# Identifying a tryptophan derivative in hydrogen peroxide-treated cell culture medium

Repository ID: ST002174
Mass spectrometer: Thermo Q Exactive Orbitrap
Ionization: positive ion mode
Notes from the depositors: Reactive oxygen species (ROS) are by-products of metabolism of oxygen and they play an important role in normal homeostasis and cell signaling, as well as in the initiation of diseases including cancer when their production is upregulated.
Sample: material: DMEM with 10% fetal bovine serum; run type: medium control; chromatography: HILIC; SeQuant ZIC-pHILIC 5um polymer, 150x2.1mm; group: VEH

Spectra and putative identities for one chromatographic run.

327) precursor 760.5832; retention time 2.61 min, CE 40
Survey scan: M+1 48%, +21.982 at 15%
184.0733|100% C5H15NO4P+; 760.5841|85% C42H83NO8P+ (precursor); 86.0970|28% C5H12N+; 125.0000|20% C2H6O4P+; 216.2529|14%; 98.9848|12% H4O4P+; 71.0736|8%; 60.0815|6% C3H10N+
Assignment: Level 3: PC 34:1 | C42H82NO8P | [M+H]+.

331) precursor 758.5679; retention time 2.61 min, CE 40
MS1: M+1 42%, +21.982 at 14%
184.0732|100% C5H15NO4P+; 758.5708|75% C42H81NO8P+ (precursor); 86.0969|26% C5H12N+; 124.9997|14% C2H6O4P+; 71.0737|10%; 98.9848|8% H4O4P+; 60.0815|5% C3H10N+
Assignment: phosphatidylcholine; PC 34:2; C42H80NO8P; [M+H]+.

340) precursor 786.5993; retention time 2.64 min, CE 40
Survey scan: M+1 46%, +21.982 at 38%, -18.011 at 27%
184.0732|100% C5H15NO4P+; 86.0970|29% C5H12N+; 216.0580|17%; 124.9998|16% C2H6O4P+; 98.9847|15% H4O4P+; 71.0738|10%; 60.0815|6% C3H10N+
Assignment: Fragments are those of a phosphatidylcholine. Mass fits PC 36:2, C44H84NO8P, as [M+H]+.

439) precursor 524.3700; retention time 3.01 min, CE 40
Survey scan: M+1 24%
215.0370|100%; 524.3696|93% C26H55NO7P+ (precursor); 184.0736|43% C5H15NO4P+; 104.1074|38% C5H14NO+; 86.0969|21% C5H12N+; 125.0005|10% C2H6O4P+; 441.2734|8%; 83.0821|8%; 142.9975|7%; 98.9850|7% H4O4P+
Assignment: lysophosphatidylcholine; LPC 18:0; C26H54NO7P; [M+H]+.

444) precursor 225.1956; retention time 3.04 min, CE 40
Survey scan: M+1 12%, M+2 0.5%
225.1959|100% C13H25N2O+ (precursor); 100.1125|24% C6H14N+ (*NC1CCCCC1); 55.0550|11% C4H7+ (C9H18N2O lost); 61.0402|10%; 83.0862|5% C6H11+ (*C1CCCCC1); 143.1177|4% C7H15N2O+ (*NC(=O)NC1CCCCC1); 189.8477|2%; 65.9227|1%
Assignment: Dicyclohexylurea, C13H24N2O, [M+H]+, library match (level 2). SMILES O=C(NC1CCCCC1)NC1CCCCC1

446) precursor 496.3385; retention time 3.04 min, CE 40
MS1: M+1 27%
496.3389|100% C24H51NO7P+ (precursor); 184.0732|59% C5H15NO4P+; 104.1073|42% C5H14NO+; 86.0970|20% C5H12N+; 124.9998|11% C2H6O4P+; 60.0815|10% C3H10N+; 218.8475|10%; 478.3304|8% C24H49NO6P+ (H2O lost); 71.0737|7%; 98.9845|5% H4O4P+; 218.8743|5%; 133.8449|4%; 224.0509|3%
Assignment: Lipid: LPC 16:0 (C24H50NO7P, [M+H]+).

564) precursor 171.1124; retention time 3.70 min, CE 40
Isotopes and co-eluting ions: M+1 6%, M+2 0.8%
171.1125|100% C8H15N2O2+ (precursor); 89.0713|65% C3H9N2O+ (C5H6O lost); 72.0448|47% C3H6NO+ (C5H9NO lost); 157.0821|34%; 55.0550|30% C4H7+ (C4H8N2O2 lost); 125.1080|28% C7H13N2+ (CH2O2 lost); 103.0919|28%; 133.8400|27%; 50.0755|26%
Assignment: The ion is C8H15N2O2+.
Possible structures for C8H14N2O2 [M+H]+ (probability): 2-methyl-5-propan-2-yl-2,5-dihydropyrazine-3,6-diol, CC1N=C(O)C(C(C)C)N=C1O (22%); not listed (78%)

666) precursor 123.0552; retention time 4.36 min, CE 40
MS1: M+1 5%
123.0554|100% C6H7N2O+ (precursor); 80.0501|34% C5H6N+ (HNCO lost); 96.0449|9% C5H6NO+ (HCN lost); 53.0393|2% C4H5+ (C2H2N2O lost); 78.0344|2% C5H4N+ (CH3NO lost); 106.0291|2% C6H4NO+ (NH3 lost)
Assignment: [M+H]+ of Nicotinamide (C6H6N2O); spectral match. NC(=O)c1cccnc1

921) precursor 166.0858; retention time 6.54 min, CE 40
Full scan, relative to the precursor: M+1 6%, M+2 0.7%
120.0809|100% C8H10N+ (CH2O2 lost); 103.0547|16% C8H7+ (CH5NO2 lost)
Assignment: Putatively Phenylalanine (C9H11NO2, [M+H]+): c1cccc(CC(N)C(=O)O)c1

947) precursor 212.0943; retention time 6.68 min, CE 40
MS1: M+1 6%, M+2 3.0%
212.0948|100% C7H18NO4S+ (precursor); 58.0658|6% C3H8N+ (C4H10O4S lost); 90.0918|4% C4H12NO+ (C3H6O3S lost); 72.0814|4% C4H10N+ (C3H8O4S lost); 123.0111|3% C3H7O3S+ (C4H11NO lost); 74.0967|2% C4H12N+ (C3H6O4S lost)
Assignment: The ion is C7H18NO4S+.

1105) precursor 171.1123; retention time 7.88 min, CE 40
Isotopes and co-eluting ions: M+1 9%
171.1121|100% C8H15N2O2+ (precursor); 72.0450|78% C3H6NO+ (C5H9NO lost); 89.0713|61% C3H9N2O+ (C5H6O lost); 94.1093|28%; 86.9870|27%
Assignment: The ion is C8H15N2O2+.

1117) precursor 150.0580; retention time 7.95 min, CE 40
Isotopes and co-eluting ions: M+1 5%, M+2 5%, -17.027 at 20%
56.0502|100% C3H6N+ (C2H6O2S lost); 104.0531|96% C4H10NS+ (CH2O2 lost); 133.0318|63% C5H9O2S+ (NH3 lost); 61.0113|60% C2H5S+ (C3H7NO2 lost); 102.0553|22% C4H8NO2+ (CH4S lost); 150.0586|12% C5H12NO2S+ (precursor); 74.0607|10% C3H8NO+ (C2H4OS lost); 74.0243|8% C2H4NO2+ (C3H8S lost); 118.9833|7%; 87.0273|6% C4H7S+ (CH5NO2 lost)
Assignment: C5H11NO2S, seen as [M+H]+. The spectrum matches Methionine, C(N)(CCSC)C(=O)O (MSI level 2).

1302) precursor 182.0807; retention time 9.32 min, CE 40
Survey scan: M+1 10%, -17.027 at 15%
136.0756|100% C8H10NO+ (CH2O2 lost); 165.0545|67% C9H9O3+ (NH3 lost); 91.0547|54% C7H7+ (C2H5NO3 lost); 123.0442|32% C7H7O2+ (C2H5NO lost); 119.0493|25% C8H7O+ (CH5NO2 lost); 95.0496|21% C6H7O+ (C3H5NO2 lost); 147.0438|18% C9H7O2+ (H2O + NH3 lost); 182.0811|9% C9H12NO3+ (precursor)
Assignment: Level 2: Tyrosine | C9H11NO3 | [M+H]+ | c1(CC(N)C(=O)O)ccc(O)cc1

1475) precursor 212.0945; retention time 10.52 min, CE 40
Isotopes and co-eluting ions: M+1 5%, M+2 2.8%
212.0951|100% C7H18NO4S+ (precursor); 88.0761|36% C4H10NO+ (C3H8O3S lost); 55.0550|10% C4H7+ (C3H11NO4S lost); 58.0659|8% C3H8N+ (C4H10O4S lost); 72.0814|6% C4H10N+ (C3H8O4S lost); 113.0707|4%; 90.0921|4% C4H12NO+ (C3H6O3S lost); 167.0804|3%
Assignment: Formula only (level 4): ion C7H18NO4S+; adduct uncertain.

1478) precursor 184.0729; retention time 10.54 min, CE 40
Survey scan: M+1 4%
184.0733|100% C5H15NO4P+ (precursor); 86.0968|40% C5H12N+ (H3PO4 lost); 124.9996|28% C2H6O4P+ (C3H9N lost); 98.9842|22% H4O4P+ (C5H11N lost); 71.0738|10%; 61.9501|10%; 60.0813|9% C3H10N+ (C2H5O4P lost)
Assignment: The ion is C5H15NO4P+.

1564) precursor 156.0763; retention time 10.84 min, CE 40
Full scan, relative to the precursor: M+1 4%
110.0715|100% C5H8N3+ histidine immonium; 156.0767|23% C6H10N3O2+ (precursor); 83.0609|17% C4H7N2+ (*Cc1c[nH]cn1); 93.0452|11% C5H5N2+ (CH5NO2 lost); 95.0609|6% C5H7N2+ (CH3NO2 lost)
Assignment: Neutral formula C6H9N3O2 ([M+H]+); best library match histidine, SMILES NC(Cc1c[nH]cn1)C(=O)O.

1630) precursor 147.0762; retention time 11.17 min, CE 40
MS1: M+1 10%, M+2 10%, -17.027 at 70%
84.0449|100% C4H6NO+ (CH5NO2 lost); 130.0500|61% C5H8NO3+ (NH3 lost); 56.0501|8% C3H6N+ (C2H5NO3 lost); 147.0760|8% C5H11N2O3+ (precursor); 101.0711|5% C4H9N2O+ (CH2O2 lost)
Assignment: C5H10N2O3, seen as [M+H]+; assigned to Glutamine, NC(=O)CCC(N)C(=O)O.
Possible structures for C5H10N2O3 [M+H]+ (probability): Glutamine, NC(=O)CCC(N)C(=O)O (91%); not listed (9%)

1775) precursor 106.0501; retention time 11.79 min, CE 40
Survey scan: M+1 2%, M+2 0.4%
60.0451|100% C2H6NO+ (CH2O2 lost); 88.0399|12% C3H6NO2+ (H2O lost)
Assignment: C3H7NO3, seen as [M+H]+; assigned to SERINE, NC(CO)C(=O)O.
Possible structures for C3H7NO3 [M+H]+ (probability): SERINE, NC(CO)C(=O)O (92%); not listed (8%)

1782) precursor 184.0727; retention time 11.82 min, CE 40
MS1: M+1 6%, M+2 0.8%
184.0732|100% C5H15NO4P+ (precursor); 86.0970|36% C5H12N+ (H3PO4 lost); 124.9999|19% C2H6O4P+ (C3H9N lost); 98.9843|13% H4O4P+ (C5H11N lost); 60.0814|10% C3H10N+ (C2H5O4P lost); 71.0735|9%; 133.8405|3%; 157.0830|3%; 154.9435|3%
Assignment: The ion is C5H15NO4P+.

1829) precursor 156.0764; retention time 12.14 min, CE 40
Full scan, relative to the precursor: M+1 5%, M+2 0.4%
110.0716|100% C5H8N3+ histidine immonium; 156.0767|25% C6H10N3O2+ (precursor); 83.0609|17% C4H7N2+ (*Cc1c[nH]cn1); 93.0453|12% C5H5N2+ (CH5NO2 lost); 95.0607|8% C5H7N2+ (CH3NO2 lost); 58.0658|5%; 82.0532|4%
Assignment: Level 2: histidine | C6H9N3O2 | [M+H]+ | NC(Cc1c[nH]cn1)C(=O)O
